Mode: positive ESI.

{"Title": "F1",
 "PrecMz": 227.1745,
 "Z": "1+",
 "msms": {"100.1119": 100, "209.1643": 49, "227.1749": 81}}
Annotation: Ion formula C12H23N2O2+; adduct and structure open. Estimated probability 1.00. Eluted at 3.9 min.
Peaks: 100.1119: C6H14N+; 209.1643: C12H21N2O+; 227.1749: C12H23N2O2+ precursor

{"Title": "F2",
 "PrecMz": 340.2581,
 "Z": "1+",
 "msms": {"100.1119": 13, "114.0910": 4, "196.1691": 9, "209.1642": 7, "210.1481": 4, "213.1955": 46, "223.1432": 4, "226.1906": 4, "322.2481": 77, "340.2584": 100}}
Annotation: Ion C18H34N3O3+, likely [M+H]+ of C18H33N3O3; structure open. Estimated probability 0.91. Eluted at 4.0 min.
Peaks: 100.1119: C6H14N+; 114.0910: C6H12NO+; 196.1691: C12H22NO+; 209.1642: C12H21N2O+; 210.1481: C12H20NO2+; 213.1955: C12H25N2O+; 223.1432: C12H19N2O2+; 226.1906: C12H24N3O+; 322.2481: C18H32N3O2+; 340.2584: C18H34N3O3+ precursor
Chance of each structure for C18H33N3O3 [M+H]+: O=C1CCCCCNC(=O)CCCCC(=O)NCCCCCCN1 (in silico): 17%; O=C1CCCCCNC(=O)CCCCCNC(=O)CCCCCN1: 12%; something else: 71%

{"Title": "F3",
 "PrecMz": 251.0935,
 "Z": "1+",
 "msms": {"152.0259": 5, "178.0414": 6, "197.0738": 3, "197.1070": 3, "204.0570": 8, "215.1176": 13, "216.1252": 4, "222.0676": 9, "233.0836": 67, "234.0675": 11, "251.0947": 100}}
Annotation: Ion C13H16ClN2O+, likely [M+H]+ of C13H15ClN2O; structure open. Estimated probability 0.86. Eluted at 4.0 min.
Peaks: 152.0259: C8H7ClN+; 178.0414: C10H9ClN+; 197.1070: C13H13N2+; 204.0570: C12H11ClN+; 215.1176: C13H15N2O+; 222.0676: C12H13ClNO+; 233.0836: C13H14ClN2+; 234.0675: C13H13ClNO+; 251.0947: C13H16ClN2O+ precursor

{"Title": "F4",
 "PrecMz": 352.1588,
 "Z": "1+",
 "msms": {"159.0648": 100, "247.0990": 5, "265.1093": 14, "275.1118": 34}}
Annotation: Ion C14H26NO9+, likely [M+NH4]+ of C14H22O9; structure open. Estimated probability 0.98. Eluted at 4.5 min.
Peaks: 159.0648: C7H11O4+; 275.1118: C12H19O7+
Chance of each structure for C14H22O9 [M+NH4]+: [2-acetyloxy-3-(2,3-diacetyloxypropoxy)propyl] acetate, CC(=O)OCC(COCC(COC(C)=O)OC(C)=O)OC(C)=O: 45%; CC(=O)OCC(COC(C)=O)OC(COC(C)=O)COC(C)=O: 13%; CC(=O)OCC(COC(C)=O)OCC(COC(C)=O)OC(C)=O: 9%; something else: 33%

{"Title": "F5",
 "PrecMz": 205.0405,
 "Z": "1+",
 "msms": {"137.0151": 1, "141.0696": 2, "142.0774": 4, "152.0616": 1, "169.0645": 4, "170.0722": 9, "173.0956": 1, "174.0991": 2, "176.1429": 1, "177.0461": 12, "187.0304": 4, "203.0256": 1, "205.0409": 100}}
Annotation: Ion formula C12H10ClO+; adduct and structure open. Estimated probability 0.99. Eluted at 4.7 min.
Peaks: 137.0151: C8H6Cl+; 141.0696: C11H9+; 142.0774: C11H10+•; 169.0645: C12H9O+; 170.0722: C12H10O+•; 177.0461: C11H10Cl+; 187.0304: C12H8Cl+; 205.0409: C12H10ClO+ precursor
Chance of each structure for C12H9ClO [M+H]+: Clc1ccccc1C=Cc1ccco1 (in silico): 6%; 2-[(E)-2-(4-chlorophenyl)ethenyl]furan, Clc1ccc(C=Cc2ccco2)cc1: 5%; something else: 89%

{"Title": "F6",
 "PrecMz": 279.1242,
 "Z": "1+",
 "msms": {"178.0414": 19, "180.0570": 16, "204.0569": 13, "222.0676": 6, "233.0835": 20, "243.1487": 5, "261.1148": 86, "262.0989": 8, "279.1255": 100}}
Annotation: Ion C15H20ClN2O+, likely [M+H]+ of C15H19ClN2O; structure open. Estimated probability 0.92. Eluted at 4.9 min.
Peaks: 178.0414: C10H9ClN+; 180.0570: C10H11ClN+; 204.0569: C12H11ClN+; 222.0676: C12H13ClNO+; 233.0835: C13H14ClN2+; 243.1487: C15H19N2O+; 261.1148: C15H18ClN2+; 262.0989: C15H17ClNO+; 279.1255: C15H20ClN2O+ precursor

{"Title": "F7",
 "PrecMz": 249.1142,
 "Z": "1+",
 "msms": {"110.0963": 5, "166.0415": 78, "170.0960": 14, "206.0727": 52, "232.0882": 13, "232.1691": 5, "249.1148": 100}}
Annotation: Ion formula C14H18ClN2+; adduct and structure open. Estimated probability 0.97. Eluted at 5.8 min.
Peaks: 110.0963: C7H12N+; 166.0415: C9H9ClN+; 170.0960: C12H12N+; 206.0727: C12H13ClN+; 232.0882: C14H15ClN+; 249.1148: C14H18ClN2+ precursor

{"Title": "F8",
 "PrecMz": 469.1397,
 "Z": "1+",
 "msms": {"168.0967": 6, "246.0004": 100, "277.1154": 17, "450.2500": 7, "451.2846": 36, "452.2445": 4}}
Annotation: [2M+Na]+ of C12H14ClNO: Norketamine, NC1(c2ccccc2Cl)CCCCC1=O. Likely class: Benzene and substituted derivatives. This ion alone may not settle the call. Estimated probability 0.92. Eluted at 6.0 min.
Peaks: 246.0004: C14H8Cl2+•

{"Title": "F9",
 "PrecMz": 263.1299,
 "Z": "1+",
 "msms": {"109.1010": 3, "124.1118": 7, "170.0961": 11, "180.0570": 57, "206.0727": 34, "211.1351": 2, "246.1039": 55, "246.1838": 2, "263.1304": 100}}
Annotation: Tentative composition C15H20ClN2+. Estimated probability 0.62. Eluted at 7.6 min.
Peaks: 109.1010: C8H13+; 124.1118: C8H14N+; 170.0961: C12H12N+; 180.0570: C10H11ClN+; 206.0727: C12H13ClN+; 246.1039: C15H17ClN+; 263.1304: C15H20ClN2+ precursor

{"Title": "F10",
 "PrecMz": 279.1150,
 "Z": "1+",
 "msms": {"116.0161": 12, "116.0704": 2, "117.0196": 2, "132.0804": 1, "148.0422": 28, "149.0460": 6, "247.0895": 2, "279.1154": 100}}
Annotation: Formula C14H18N2O2S ([M+H]+), rings plus double bonds: 7. No structure assigned. Eluted at 7.6 min.
Peaks: 116.0161: C4H6NOS+; 116.0704: C5H10NO2+; 132.0804: C9H10N+; 148.0422: C5H10NO2S+; 247.0895: C13H15N2OS+; 279.1154: C14H19N2O2S+ precursor

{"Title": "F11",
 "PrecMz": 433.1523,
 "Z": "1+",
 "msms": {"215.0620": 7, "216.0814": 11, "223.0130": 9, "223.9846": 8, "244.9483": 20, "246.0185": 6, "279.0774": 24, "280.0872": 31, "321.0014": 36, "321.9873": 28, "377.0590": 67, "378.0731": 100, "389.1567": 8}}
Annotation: No annotation. Eluted at 9.3 min.

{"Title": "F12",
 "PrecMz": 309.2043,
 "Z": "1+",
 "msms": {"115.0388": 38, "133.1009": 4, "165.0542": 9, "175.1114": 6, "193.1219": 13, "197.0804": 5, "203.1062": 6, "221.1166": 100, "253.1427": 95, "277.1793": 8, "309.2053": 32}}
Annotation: Ion formula C18H29O4+; adduct and structure open. Estimated probability 0.99. Eluted at 10.7 min.
Peaks: 115.0388: C5H7O3+; 133.1009: C10H13+; 165.0542: C9H9O3+; 175.1114: C12H15O+; 193.1219: C12H17O2+; 197.0804: C10H13O4+; 221.1166: C13H17O3+; 253.1427: C14H21O4+; 277.1793: C17H25O3+; 309.2053: C18H29O4+ precursor

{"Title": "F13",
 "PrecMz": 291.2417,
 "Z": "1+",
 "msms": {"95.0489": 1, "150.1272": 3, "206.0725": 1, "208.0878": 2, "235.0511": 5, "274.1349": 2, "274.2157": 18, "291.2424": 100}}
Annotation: Ion formula C18H31N2O+; adduct and structure open. Estimated probability 0.95. Eluted at 10.8 min.
Peaks: 95.0489: C6H7O+; 150.1272: C10H16N+; 274.2157: C18H28NO+; 291.2424: C18H31N2O+ precursor

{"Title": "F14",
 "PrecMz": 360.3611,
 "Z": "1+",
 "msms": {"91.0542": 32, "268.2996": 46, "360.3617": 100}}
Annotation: Cetalkonium, CCCCCCCCCCCCCCCC[N+](C)(C)Cc1ccccc1 or a close isomer (C25H46N, [M]+). Likely class: Benzene and substituted derivatives. Estimated probability 0.96. Eluted at 20.2 min.
Peaks: 91.0542: C7H7+; 268.2996: C18H38N+; 360.3617: C25H46N+ precursor
Chance of each structure for C25H46N [M]+: Cetalkonium, CCCCCCCCCCCCCCCC[N+](C)(C)Cc1ccccc1: 48%; something else: 52%

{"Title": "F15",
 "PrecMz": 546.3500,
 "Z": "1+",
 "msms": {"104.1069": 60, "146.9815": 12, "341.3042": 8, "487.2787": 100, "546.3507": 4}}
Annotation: LPC 18:0, C26H54NO7P, [M+Na]+ (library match). Compound class: lysophosphatidylcholine. Eluted at 23.1 min.
Peaks: 104.1069: C5H14NO+; 146.9815: C2H5NaO4P+; 341.3042: C21H41O3+; 487.2787: C23H45NaO7P+; 546.3507: C26H54NNaO7P+ precursor

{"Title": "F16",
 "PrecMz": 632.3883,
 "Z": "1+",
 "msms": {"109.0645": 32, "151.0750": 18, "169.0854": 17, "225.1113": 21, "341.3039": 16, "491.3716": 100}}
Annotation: Ion formula C32H59NO9P+; adduct and structure open. Likely class: Glycerophospholipids. Estimated probability 0.92. Eluted at 24.9 min.
Peaks: 109.0645: C7H9O+; 151.0750: C9H11O2+; 169.0854: C9H13O3+; 225.1113: C12H17O4+; 341.3039: C21H41O3+; 491.3716: C30H51O5+

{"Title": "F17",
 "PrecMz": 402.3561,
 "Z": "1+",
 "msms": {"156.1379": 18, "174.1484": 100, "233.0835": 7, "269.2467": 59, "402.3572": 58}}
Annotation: Ion C23H48NO4+, likely [M+H]+ of C23H47NO4; structure open. Estimated probability 0.98. Eluted at 26.2 min.
Peaks: 156.1379: C9H18NO+; 174.1484: C9H20NO2+; 269.2467: C17H33O2+; 402.3572: C23H48NO4+ precursor

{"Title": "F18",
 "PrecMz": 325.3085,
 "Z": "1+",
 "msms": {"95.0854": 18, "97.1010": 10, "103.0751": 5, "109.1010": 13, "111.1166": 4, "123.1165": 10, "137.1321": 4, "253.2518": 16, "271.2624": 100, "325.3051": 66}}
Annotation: Ion formula C21H41O2+; adduct and structure open. Estimated probability 0.94. Eluted at 35.2 min.
Peaks: 95.0854: C7H11+; 97.1010: C7H13+; 103.0751: C5H11O2+; 109.1010: C8H13+; 111.1166: C8H15+; 123.1165: C9H15+; 137.1321: C10H17+; 253.2518: C17H33O+; 271.2624: C17H35O2+
Chance of each structure: cyclobutyl heptadecanoate, CCCCCCCCCCCCCCCCC(=O)OC1CCC1 as [M+H]+: 18%; CCCCCCCCCCCCCCCCC(=O)OC(C)C(C)O as [M+H-H2O]+: 3%; something else: 79%

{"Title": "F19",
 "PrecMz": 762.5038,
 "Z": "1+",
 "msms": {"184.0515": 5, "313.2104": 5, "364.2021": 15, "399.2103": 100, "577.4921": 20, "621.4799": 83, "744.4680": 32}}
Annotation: Ion C43H73NO8P+, likely [M+H]+ of C43H72NO8P; structure open. Likely class: Glycerophospholipids. Estimated probability 0.98. Eluted at 38.7 min.
Peaks: 364.2021: C20H31NO3P+; 399.2103: C31H27+; 744.4680: C43H69O8P+•

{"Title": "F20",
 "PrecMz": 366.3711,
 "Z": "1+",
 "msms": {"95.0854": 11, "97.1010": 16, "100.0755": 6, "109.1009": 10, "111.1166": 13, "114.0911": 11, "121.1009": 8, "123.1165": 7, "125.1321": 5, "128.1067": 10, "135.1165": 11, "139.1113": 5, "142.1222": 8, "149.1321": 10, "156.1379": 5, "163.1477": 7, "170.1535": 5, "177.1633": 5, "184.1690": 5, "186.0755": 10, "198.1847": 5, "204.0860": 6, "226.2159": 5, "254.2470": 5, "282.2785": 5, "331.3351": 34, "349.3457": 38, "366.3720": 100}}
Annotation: Ion C24H48NO+, likely [M+H]+ of C24H47NO; structure open. Likely class: Fatty Acyls. Estimated probability 0.98. Eluted at 45.7 min.
Peaks: 95.0854: C7H11+; 97.1010: C7H13+; 100.0755: C5H10NO+; 109.1009: C8H13+; 111.1166: C8H15+; 114.0911: C6H12NO+; 121.1009: C9H13+; 123.1165: C9H15+; 125.1321: C9H17+; 128.1067: C7H14NO+; 135.1165: C10H15+; 139.1113: C9H15O+; 142.1222: C8H16NO+; 149.1321: C11H17+; 156.1379: C9H18NO+; 163.1477: C12H19+; 170.1535: C10H20NO+; 177.1633: C13H21+; 184.1690: C11H22NO+; 198.1847: C12H24NO+; 226.2159: C14H28NO+; 254.2470: C16H32NO+; 282.2785: C18H36NO+; 331.3351: C24H43+; 349.3457: C24H45O+; 366.3720: C24H48NO+ precursor

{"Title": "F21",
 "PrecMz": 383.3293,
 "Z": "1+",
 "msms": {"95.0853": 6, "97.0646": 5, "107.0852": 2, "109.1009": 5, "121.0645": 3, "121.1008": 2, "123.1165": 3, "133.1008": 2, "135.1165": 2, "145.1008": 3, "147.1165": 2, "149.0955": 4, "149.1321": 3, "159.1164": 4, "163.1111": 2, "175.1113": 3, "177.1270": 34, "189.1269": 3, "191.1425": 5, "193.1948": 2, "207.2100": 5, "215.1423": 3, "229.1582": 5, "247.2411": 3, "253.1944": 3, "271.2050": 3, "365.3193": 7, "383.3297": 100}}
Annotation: Ion formula C27H43O+; adduct and structure open. Likely class: Steroids and steroid derivatives. Estimated probability 1.00. Eluted at 48.1 min.
Peaks: 95.0853: C7H11+; 97.0646: C6H9O+; 107.0852: C8H11+; 109.1009: C8H13+; 121.0645: C8H9O+; 121.1008: C9H13+; 123.1165: C9H15+; 133.1008: C10H13+; 135.1165: C10H15+; 145.1008: C11H13+; 147.1165: C11H15+; 149.0955: C10H13O+; 149.1321: C11H17+; 159.1164: C12H15+; 163.1111: C11H15O+; 175.1113: C12H15O+; 177.1270: C12H17O+; 189.1269: C13H17O+; 191.1425: C13H19O+; 193.1948: C14H25+; 207.2100: C15H27+; 215.1423: C15H19O+; 229.1582: C16H21O+; 247.2411: C18H31+; 253.1944: C19H25+; 271.2050: C19H27O+; 365.3193: C27H41+; 383.3297: C27H43O+ precursor

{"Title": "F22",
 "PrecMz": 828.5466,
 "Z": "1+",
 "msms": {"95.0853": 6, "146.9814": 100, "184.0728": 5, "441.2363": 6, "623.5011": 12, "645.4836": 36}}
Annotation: Lipid PC 38:6 (C46H80NO8P, [M+Na]+); chains and positions are not fixed. Estimated probability 0.92. Eluted at 50.5 min.
Peaks: 95.0853: C7H11+; 146.9814: C2H5NaO4P+; 441.2363: C21H39NaO6P+

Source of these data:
Organism: Mus musculus
Mass spectrometer: LTQ Orbitrap Velos
Extract: MPLEx chloroform/methanol, lipid phase
Time: 1 days
Material: brain cortex
Strain: C57BL/6J
Treatment: West Nile virus E218A mutant
Method: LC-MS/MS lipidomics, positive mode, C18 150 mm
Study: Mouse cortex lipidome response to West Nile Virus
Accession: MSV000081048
